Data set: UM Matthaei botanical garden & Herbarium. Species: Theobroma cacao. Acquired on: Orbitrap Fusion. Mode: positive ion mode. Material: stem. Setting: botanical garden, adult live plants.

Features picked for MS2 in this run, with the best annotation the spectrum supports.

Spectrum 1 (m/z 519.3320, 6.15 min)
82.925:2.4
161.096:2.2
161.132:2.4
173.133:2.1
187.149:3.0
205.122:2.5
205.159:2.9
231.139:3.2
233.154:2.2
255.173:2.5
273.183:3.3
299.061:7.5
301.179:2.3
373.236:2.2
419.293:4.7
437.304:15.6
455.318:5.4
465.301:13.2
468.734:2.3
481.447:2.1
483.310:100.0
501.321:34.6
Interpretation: The ion is C30H47O7+. Confidence 1.00.
Peaks: 501.321: C30H45O6+ loss of H2O | 483.310: C30H43O5+ loss of 2 H2O | 465.301: C30H41O4+ loss of 3 H2O | 455.318: C29H43O4+ loss of CH2O2 + H2O | 437.304: C29H41O3+ loss of CH6O4

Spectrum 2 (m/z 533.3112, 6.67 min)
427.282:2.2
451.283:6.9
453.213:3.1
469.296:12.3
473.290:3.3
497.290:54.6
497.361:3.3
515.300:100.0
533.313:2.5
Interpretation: Ion C30H45O8+, likely [M+H]+ of C30H44O8; structure open. Confidence 0.91.
Peaks: 533.313: C30H45O8+ (precursor) | 515.300: C30H43O7+ loss of H2O | 497.290: C30H41O6+ loss of 2 H2O | 469.296: C29H41O5+ loss of CH2O2 + H2O | 451.283: C29H39O4+ loss of CH6O4

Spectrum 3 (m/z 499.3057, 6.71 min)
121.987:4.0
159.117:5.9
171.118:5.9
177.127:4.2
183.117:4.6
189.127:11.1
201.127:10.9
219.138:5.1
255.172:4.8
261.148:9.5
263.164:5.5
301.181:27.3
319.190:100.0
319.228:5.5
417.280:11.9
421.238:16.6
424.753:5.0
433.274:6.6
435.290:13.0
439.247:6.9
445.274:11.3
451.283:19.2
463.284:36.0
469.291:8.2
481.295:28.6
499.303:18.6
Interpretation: The ion is C30H43O6+. Confidence 0.99.
Peaks: 499.303: C30H43O6+ (precursor) | 481.295: C30H41O5+ loss of H2O | 463.284: C30H39O4+ loss of 2 H2O | 451.283: C29H39O4+ loss of CH4O2 | 445.274: C30H37O3+ loss of 3 H2O | 439.247: C27H35O5+ loss of C3H8O | 435.290: C29H39O3+ loss of CH2O2 + H2O | 433.274: C29H37O3+ loss of CH6O3 | 421.238: C27H33O4+ loss of C3H10O2 | 417.280: C29H37O2+ loss of CH6O4 | 319.228: C20H31O3+ | 319.190: C19H27O4+ | 301.181: C19H25O3+ | 263.164: C16H23O3+ | 261.148: C16H21O3+ | 219.138: C14H19O2+ | 201.127: C14H17O+ | 189.127: C13H17O+ | 183.117: C14H15+ | 177.127: C12H17O+ | 171.118: C13H15+ | 159.117: C12H15+
